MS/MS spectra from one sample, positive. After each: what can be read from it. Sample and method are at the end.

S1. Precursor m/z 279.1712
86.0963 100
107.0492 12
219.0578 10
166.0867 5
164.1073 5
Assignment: Level 3: related to the [M+H]+ ion of Ile-Tyr, CCC(C)C(N)C(=O)NC(Cc1ccc(O)cc1)C(=O)O, with -O (-15.9949 Da). That gives C15H22N2O3 ([M+H]+). Probably one oxygen fewer (a deoxy form); the site is not known. Treat the relationship as a lead only. RT 5.9 min.
Peak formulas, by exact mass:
- m/z 86.0963 C5H12N+
- m/z 107.0492 C7H7O+
- m/z 166.0867 C9H12NO2+

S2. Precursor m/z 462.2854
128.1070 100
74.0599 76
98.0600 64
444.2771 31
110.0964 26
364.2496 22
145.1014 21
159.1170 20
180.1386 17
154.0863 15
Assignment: Ion formula C26H40NO6+; adduct and structure open. (p = 1.00). RT 6.1 min.
Peak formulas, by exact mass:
- m/z 74.0599 C3H8NO+
- m/z 98.0600 C5H8NO+
- m/z 110.0964 C7H12N+
- m/z 128.1070 C7H14NO+
- m/z 145.1014 C11H13+
- m/z 154.0863 C8H12NO2+
- m/z 159.1170 C12H15+
- m/z 180.1386 C11H18NO+
- m/z 364.2496 C21H34NO4+

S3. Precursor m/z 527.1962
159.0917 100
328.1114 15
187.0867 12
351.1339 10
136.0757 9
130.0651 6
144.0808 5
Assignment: C26H31N4O6S+; most likely C26H30N4O6S as [M+H]+. No structure assigned. Class: Polypeptides. (p = 1.00). RT 5.7 min.
Peak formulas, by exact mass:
- m/z 130.0651 C9H8N+
- m/z 136.0757 C8H10NO+
- m/z 144.0808 C10H10N+
- m/z 159.0917 C10H11N2+
- m/z 187.0867 C11H11N2O+
Structure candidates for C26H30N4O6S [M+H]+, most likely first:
- CSCCC(NC=O)C(=O)NC(Cc1c[nH]c2ccccc12)C(=O)NC(Cc1ccc(O)cc1)C(=O)O (in silico) (18%)
- not listed (82%)

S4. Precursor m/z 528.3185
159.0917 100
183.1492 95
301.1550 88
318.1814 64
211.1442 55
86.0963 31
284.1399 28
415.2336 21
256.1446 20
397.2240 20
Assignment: C28H42N5O5+; most likely C28H41N5O5 as [M+H]+. No structure assigned. (p = 0.99). RT 5.8 min.
Peak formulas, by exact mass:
- m/z 86.0963 C5H12N+
- m/z 159.0917 C10H11N2+
- m/z 183.1492 C10H19N2O+
- m/z 211.1442 C11H19N2O2+
- m/z 256.1446 C15H18N3O+
- m/z 284.1399 C16H18N3O2+
- m/z 301.1550 C17H21N2O3+
- m/z 318.1814 C17H24N3O3+
- m/z 397.2240 C22H29N4O3+
- m/z 415.2336 C22H31N4O4+

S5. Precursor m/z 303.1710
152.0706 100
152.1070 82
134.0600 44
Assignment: C17H23N2O3+; most likely C17H22N2O3 as [M+H]+. No structure assigned. Class: Pyridines and derivatives. (p = 0.96). RT 5.7 min.
Peak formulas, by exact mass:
- m/z 134.0600 C8H8NO+
- m/z 152.0706 C8H10NO2+
- m/z 152.1070 C9H14NO+

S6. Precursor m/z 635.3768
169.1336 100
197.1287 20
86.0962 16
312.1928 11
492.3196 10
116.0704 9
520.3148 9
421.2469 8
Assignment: C31H51N6O8+; most likely C31H50N6O8 as [M+H]+. No structure assigned. Class: Polypeptides. (p = 0.97). RT 5.6 min.
Peak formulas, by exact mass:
- m/z 86.0962 C5H12N+
- m/z 116.0704 C5H10NO2+
- m/z 169.1336 C9H17N2O+
- m/z 197.1287 C10H17N2O2+
- m/z 312.1928 C15H26N3O4+

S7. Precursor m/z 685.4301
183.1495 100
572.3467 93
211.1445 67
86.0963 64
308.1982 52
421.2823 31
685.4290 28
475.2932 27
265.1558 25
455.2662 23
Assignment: C36H57N6O7+; most likely C36H56N6O7 as [M+H]+. No structure assigned. Class: Polypeptides. (p = 0.99). RT 5.8 min.
Peak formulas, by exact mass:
- m/z 86.0963 C5H12N+
- m/z 183.1495 C10H19N2O+
- m/z 211.1445 C11H19N2O2+
- m/z 265.1558 C14H21N2O3+
- m/z 455.2662 C25H35N4O4+
- m/z 685.4290 C36H57N6O7+ precursor

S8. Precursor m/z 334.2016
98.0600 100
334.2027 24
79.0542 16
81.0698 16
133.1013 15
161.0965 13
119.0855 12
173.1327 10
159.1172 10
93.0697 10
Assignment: Ion formula C19H28NO4+; adduct and structure open. (p = 1.00). RT 6.2 min.
Peak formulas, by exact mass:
- m/z 79.0542 C6H7+
- m/z 81.0698 C6H9+
- m/z 93.0697 C7H9+
- m/z 98.0600 C5H8NO+
- m/z 119.0855 C9H11+
- m/z 133.1013 C10H13+
- m/z 159.1172 C12H15+
- m/z 161.0965 C11H13O+
- m/z 173.1327 C13H17+
- m/z 334.2027 C19H28NO4+ precursor

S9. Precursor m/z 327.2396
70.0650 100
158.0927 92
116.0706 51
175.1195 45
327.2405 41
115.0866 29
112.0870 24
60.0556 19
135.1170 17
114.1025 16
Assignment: C16H31N4O3+; most likely C16H30N4O3 as [M+H]+. No structure assigned. Class: Carboxylic acids and derivatives. (p = 0.95). RT 6.1 min.
Peak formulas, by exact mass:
- m/z 70.0650 C4H8N+
- m/z 112.0870 C5H10N3+
- m/z 114.1025 C5H12N3+
- m/z 115.0866 C5H11N2O+
- m/z 116.0706 C5H10NO2+
- m/z 135.1170 C10H15+
- m/z 158.0927 C6H12N3O2+
- m/z 175.1195 C6H15N4O2+
- m/z 327.2405 C16H31N4O3+ precursor

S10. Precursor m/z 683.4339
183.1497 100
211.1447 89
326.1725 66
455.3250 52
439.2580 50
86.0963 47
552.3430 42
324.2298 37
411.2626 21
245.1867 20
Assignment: C33H59N6O9+; most likely C33H58N6O9 as [M+H]+. No structure assigned. (p = 0.99). RT 5.7 min.
Peak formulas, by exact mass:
- m/z 86.0963 C5H12N+
- m/z 183.1497 C10H19N2O+
- m/z 211.1447 C11H19N2O2+
- m/z 245.1867 C12H25N2O3+
- m/z 411.2626 C22H37NO6+•
- m/z 439.2580 C23H37NO7+•
- m/z 552.3430 C32H46N3O5+

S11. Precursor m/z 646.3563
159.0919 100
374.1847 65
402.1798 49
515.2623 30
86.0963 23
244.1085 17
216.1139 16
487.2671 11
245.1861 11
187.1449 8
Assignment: C31H48N7O8+; most likely C31H47N7O8 as [M+H]+. No structure assigned. Class: Polypeptides. (p = 0.99). RT 5.6 min.
Peak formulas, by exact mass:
- m/z 86.0963 C5H12N+
- m/z 159.0919 C10H11N2+
- m/z 187.1449 C9H19N2O2+
- m/z 216.1139 C12H14N3O+
- m/z 244.1085 C13H14N3O2+
- m/z 245.1861 C12H25N2O3+
- m/z 374.1847 C20H26N2O5+•
- m/z 402.1798 C21H26N2O6+•

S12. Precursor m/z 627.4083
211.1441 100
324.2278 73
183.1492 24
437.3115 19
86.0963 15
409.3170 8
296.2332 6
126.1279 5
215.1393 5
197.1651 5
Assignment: C30H55N6O8+; most likely C30H54N6O8 as [M+H]+. No structure assigned. Class: Polypeptides. (p = 0.99). RT 5.6 min.
Peak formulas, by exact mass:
- m/z 86.0963 C5H12N+
- m/z 126.1279 C8H16N+
- m/z 183.1492 C10H19N2O+
- m/z 197.1651 C11H21N2O+
- m/z 211.1441 C11H19N2O2+
- m/z 215.1393 C10H19N2O3+
- m/z 296.2332 C16H30N3O2+
- m/z 324.2278 C17H30N3O3+

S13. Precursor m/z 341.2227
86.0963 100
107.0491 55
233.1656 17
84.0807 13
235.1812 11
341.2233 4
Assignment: Ion formula C21H29N2O2+; adduct and structure open. Class: Carboxylic acids and derivatives. (p = 1.00). RT 5.7 min.
Peak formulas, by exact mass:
- m/z 84.0807 C5H10N+
- m/z 86.0963 C5H12N+
- m/z 107.0491 C7H7O+
- m/z 233.1656 C14H21N2O+
- m/z 235.1812 C14H23N2O+
- m/z 341.2233 C21H29N2O2+ precursor

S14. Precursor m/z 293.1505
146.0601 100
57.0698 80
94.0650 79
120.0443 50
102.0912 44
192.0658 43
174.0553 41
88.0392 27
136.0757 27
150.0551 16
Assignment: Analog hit: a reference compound | CC(=O)NC(CC(=O)c1ccccc1N)C(=O)O | [M+H]+ | delta +42.0470 | +C3H6. Likely C15H20N2O4, observed as [M+H]+. The scaffold is a hypothesis. RT 6.0 min.
Peak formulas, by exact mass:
- m/z 88.0392 C3H6NO2+
- m/z 94.0650 C6H8N+
- m/z 102.0912 C5H12NO+
- m/z 120.0443 C7H6NO+
- m/z 136.0757 C8H10NO+
- m/z 146.0601 C9H8NO+
- m/z 150.0551 C8H8NO2+
- m/z 174.0553 C10H8NO2+
- m/z 192.0658 C10H10NO3+

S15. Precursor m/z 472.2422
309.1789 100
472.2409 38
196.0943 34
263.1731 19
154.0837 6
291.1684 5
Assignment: C23H35N3NaO6+; most likely C23H35N3O6 as [M+Na]+. No structure assigned. (p = 0.99). RT 5.8 min.
Peak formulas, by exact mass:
- m/z 154.0837 C6H13NNaO2+
- m/z 196.0943 C8H15NNaO3+
- m/z 263.1731 C13H24N2NaO2+
- m/z 291.1684 C14H24N2NaO3+
- m/z 309.1789 C14H26N2NaO4+
- m/z 472.2409 C23H35N3NaO6+ precursor

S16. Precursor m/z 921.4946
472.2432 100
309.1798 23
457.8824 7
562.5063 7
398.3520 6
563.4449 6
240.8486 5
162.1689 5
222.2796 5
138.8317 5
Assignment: C46H70N6NaO12+; most likely C23H35N3O6 as [2M+Na]+. No structure assigned. Another ion of the same compound would help confirm this. (p = 0.92). RT 5.8 min.

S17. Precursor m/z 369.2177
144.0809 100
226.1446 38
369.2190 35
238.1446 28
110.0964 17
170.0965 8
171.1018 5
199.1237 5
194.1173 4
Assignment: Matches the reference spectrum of Hirsutine. Formula C22H28N2O3, ion [M+H]+, structure CCC1CN2CCc3c([nH]c4ccccc34)C2CC1C(=COC)C(=O)OC. (Alkaloids and derivatives / Corynanthean-type alkaloids). RT 6.2 min.
Peak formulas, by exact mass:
- m/z 110.0964 C7H12N+
- m/z 144.0809 C10H10N+
- m/z 170.0965 C12H12N+
- m/z 171.1018 C9H15O3+
- m/z 194.1173 C11H16NO2+
- m/z 199.1237 C13H15N2+
- m/z 226.1446 C12H20NO3+
- m/z 238.1446 C13H20NO3+
- m/z 369.2190 C22H29N2O3+ precursor

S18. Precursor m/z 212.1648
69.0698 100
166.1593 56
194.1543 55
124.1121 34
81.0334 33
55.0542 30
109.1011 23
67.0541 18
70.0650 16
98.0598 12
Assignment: Ion formula C12H22NO2+; adduct and structure open. (p = 1.00). RT 6.1 min.
Peak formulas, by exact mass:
- m/z 55.0542 C4H7+
- m/z 67.0541 C5H7+
- m/z 69.0698 C5H9+
- m/z 70.0650 C4H8N+
- m/z 81.0334 C5H5O+
- m/z 98.0598 C5H8NO+
- m/z 109.1011 C8H13+
- m/z 124.1121 C8H14N+
- m/z 166.1593 C11H20N+
- m/z 194.1543 C12H20NO+

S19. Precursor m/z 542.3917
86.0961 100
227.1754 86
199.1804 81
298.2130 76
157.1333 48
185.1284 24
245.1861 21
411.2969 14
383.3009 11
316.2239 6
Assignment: C27H52N5O6+; most likely C27H51N5O6 as [M+H]+. No structure assigned. (p = 1.00). RT 5.8 min.
Peak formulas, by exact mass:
- m/z 86.0961 C5H12N+
- m/z 157.1333 C8H17N2O+
- m/z 185.1284 C9H17N2O2+
- m/z 199.1804 C11H23N2O+
- m/z 227.1754 C12H23N2O2+
- m/z 245.1861 C12H25N2O3+
- m/z 298.2130 C15H28N3O3+
- m/z 316.2239 C15H30N3O4+
- m/z 383.3009 C20H39N4O3+
- m/z 411.2969 C21H39N4O4+

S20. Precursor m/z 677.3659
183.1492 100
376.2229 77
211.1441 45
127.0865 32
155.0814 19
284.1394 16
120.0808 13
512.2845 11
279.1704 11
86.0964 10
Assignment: C36H49N6O7+; most likely C36H48N6O7 as [M+H]+. No structure assigned. Class: Polypeptides. (p = 0.99). RT 6.0 min.
Peak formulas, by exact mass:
- m/z 86.0964 C5H12N+
- m/z 120.0808 C8H10N+
- m/z 127.0865 C6H11N2O+
- m/z 155.0814 C7H11N2O2+
- m/z 183.1492 C10H19N2O+
- m/z 211.1441 C11H19N2O2+
- m/z 279.1704 C15H23N2O3+
- m/z 284.1394 C16H18N3O2+
- m/z 376.2229 C20H30N3O4+
- m/z 512.2845 C27H38N5O5+

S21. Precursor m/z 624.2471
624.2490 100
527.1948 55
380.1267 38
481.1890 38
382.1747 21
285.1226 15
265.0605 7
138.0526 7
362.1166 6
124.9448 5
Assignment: C29H39N5NaO7S+; most likely C29H39N5O7S as [M+Na]+. No structure assigned. (p = 0.98). RT 5.5 min.
Peak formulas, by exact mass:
- m/z 138.0526 C5H9NNaO2+
- m/z 362.1166 C17H20N3O4S+
- m/z 624.2490 C29H39N5NaO7S+ precursor
Structure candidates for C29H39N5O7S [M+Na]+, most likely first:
- CSCCC(NC(=O)C1CCC(=O)N1)C(=O)N1CCCC1C(=O)NC(Cc1ccccc1)C(=O)N1CCCC1C(=O)O (in silico) (18%)
- not listed (82%)

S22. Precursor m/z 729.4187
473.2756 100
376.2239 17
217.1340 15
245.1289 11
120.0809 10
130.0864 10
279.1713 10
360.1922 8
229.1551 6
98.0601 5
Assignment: C37H57N6O9+; most likely C37H56N6O9 as [M+H]+. No structure assigned. Class: Polypeptides. (p = 0.97). RT 5.9 min.
Peak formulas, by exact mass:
- m/z 98.0601 C5H8NO+
- m/z 120.0809 C8H10N+
- m/z 130.0864 C6H12NO2+
- m/z 217.1340 C13H17N2O+
- m/z 229.1551 C11H21N2O3+
- m/z 245.1289 C14H17N2O2+
- m/z 279.1713 C15H23N2O3+
- m/z 360.1922 C19H26N3O4+
- m/z 376.2239 C20H30N3O4+

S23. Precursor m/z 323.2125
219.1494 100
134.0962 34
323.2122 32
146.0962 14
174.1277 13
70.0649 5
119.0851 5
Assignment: Ion formula C21H27N2O+; adduct and structure open. (p = 0.99). RT 6.0 min.
Peak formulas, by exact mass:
- m/z 70.0649 C4H8N+
- m/z 119.0851 C9H11+
- m/z 134.0962 C9H12N+
- m/z 146.0962 C10H12N+
- m/z 174.1277 C12H16N+
- m/z 219.1494 C13H19N2O+
- m/z 323.2122 C21H27N2O+ precursor

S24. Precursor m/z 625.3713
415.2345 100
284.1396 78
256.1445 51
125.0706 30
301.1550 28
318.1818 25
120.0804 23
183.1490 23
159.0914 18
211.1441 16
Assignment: C33H49N6O6+; most likely C33H48N6O6 as [M+H]+. No structure assigned. Class: Polypeptides. (p = 0.98). RT 6.0 min.
Peak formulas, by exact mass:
- m/z 120.0804 C8H10N+
- m/z 125.0706 C6H9N2O+
- m/z 159.0914 C10H11N2+
- m/z 183.1490 C10H19N2O+
- m/z 211.1441 C11H19N2O2+
- m/z 256.1445 C15H18N3O+
- m/z 284.1396 C16H18N3O2+
- m/z 301.1550 C17H21N2O3+
- m/z 318.1818 C17H24N3O3+
- m/z 415.2345 C22H31N4O4+

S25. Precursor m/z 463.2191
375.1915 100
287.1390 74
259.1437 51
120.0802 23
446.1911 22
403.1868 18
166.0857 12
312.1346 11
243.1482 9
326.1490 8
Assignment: Ion formula C22H31N4O7+; adduct and structure open. (p = 0.93). RT 5.9 min.
Peak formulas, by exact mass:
- m/z 120.0802 C8H10N+
- m/z 166.0857 C9H12NO2+
- m/z 243.1482 C15H19N2O+
- m/z 259.1437 C15H19N2O2+
- m/z 287.1390 C16H19N2O3+
- m/z 312.1346 C17H18N3O3+
- m/z 326.1490 C18H20N3O3+
- m/z 375.1915 C20H27N2O5+
- m/z 403.1868 C21H27N2O6+
- m/z 446.1911 C22H28N3O7+

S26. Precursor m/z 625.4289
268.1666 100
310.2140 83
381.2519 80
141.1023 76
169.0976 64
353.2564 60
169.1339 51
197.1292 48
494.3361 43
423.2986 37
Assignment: C31H57N6O7+; most likely C31H56N6O7 as [M+H]+. No structure assigned. Class: Polypeptides. (p = 0.99). RT 5.8 min.
Peak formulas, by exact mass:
- m/z 141.1023 C7H13N2O+
- m/z 169.0976 C8H13N2O2+
- m/z 169.1339 C9H17N2O+
- m/z 197.1292 C10H17N2O2+
- m/z 268.1666 C13H22N3O3+
- m/z 381.2519 C21H35NO5+•

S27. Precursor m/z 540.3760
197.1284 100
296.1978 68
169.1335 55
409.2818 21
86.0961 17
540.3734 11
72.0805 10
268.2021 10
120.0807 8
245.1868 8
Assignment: C27H50N5O6+; most likely C27H49N5O6 as [M+H]+. No structure assigned. Class: Polypeptides. (p = 0.95). RT 5.7 min.
Peak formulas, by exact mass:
- m/z 72.0805 C4H10N+
- m/z 86.0961 C5H12N+
- m/z 120.0807 C8H10N+
- m/z 169.1335 C9H17N2O+
- m/z 197.1284 C10H17N2O2+
- m/z 245.1868 C12H25N2O3+
- m/z 268.2021 C14H26N3O2+
- m/z 296.1978 C15H26N3O3+
- m/z 409.2818 C21H37N4O4+
- m/z 540.3734 C27H50N5O6+ precursor

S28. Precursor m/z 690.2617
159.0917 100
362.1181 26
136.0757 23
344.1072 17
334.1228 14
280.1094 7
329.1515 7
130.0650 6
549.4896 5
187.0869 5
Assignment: C35H40N5O8S+; most likely C35H39N5O8S as [M+H]+. No structure assigned. Class: Polypeptides. (p = 0.98). RT 6.1 min.
Peak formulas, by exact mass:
- m/z 130.0650 C9H8N+
- m/z 136.0757 C8H10NO+
- m/z 159.0917 C10H11N2+
- m/z 187.0869 C11H11N2O+
Structure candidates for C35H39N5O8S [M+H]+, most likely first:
- CS(=O)CCC(NC=O)C(=O)NC(Cc1c[nH]c2ccccc12)C(=O)NC(Cc1ccc(O)cc1)C(=O)NC(Cc1ccccc1)C(=O)O (in silico) (15%)
- not listed (85%)

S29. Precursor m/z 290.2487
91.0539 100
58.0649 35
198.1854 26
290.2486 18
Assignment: C19H32NO+; most likely C19H32NO as [M]+. No structure assigned. Class: Benzene and substituted derivatives. (p = 0.86). RT 5.9 min.
Peak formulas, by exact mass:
- m/z 58.0649 C3H8N+
- m/z 91.0539 C7H7+
- m/z 198.1854 C12H24NO+
- m/z 290.2486 C19H32NO+ precursor
Structure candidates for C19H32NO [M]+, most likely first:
- CC(=O)CCCCCCCC[N+](C)(C)Cc1ccccc1 (in silico) (23%)
- not listed (77%)

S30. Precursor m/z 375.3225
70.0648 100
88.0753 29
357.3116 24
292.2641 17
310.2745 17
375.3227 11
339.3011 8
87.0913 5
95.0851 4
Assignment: C20H43N2O4+; most likely C20H42N2O4 as [M+H]+. No structure assigned. (p = 0.96). RT 6.2 min.
Peak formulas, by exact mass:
- m/z 70.0648 C4H8N+
- m/z 87.0913 C4H11N2+
- m/z 88.0753 C4H10NO+
- m/z 95.0851 C7H11+
- m/z 292.2641 C19H34NO+
- m/z 310.2745 C19H36NO2+
- m/z 339.3011 C20H39N2O2+
- m/z 357.3116 C20H41N2O3+
- m/z 375.3227 C20H43N2O4+ precursor

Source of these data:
Organism or sample type: Burkholderia
Mass spectrometer: Orbitrap ID-X
Extract: butanol
Medium: M20
Method: Orbitrap ID-X LC-MS/MS
Data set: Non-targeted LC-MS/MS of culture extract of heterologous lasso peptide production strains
Tags: Lasso Peptides, Heterologous Production, Natural Products
Accession: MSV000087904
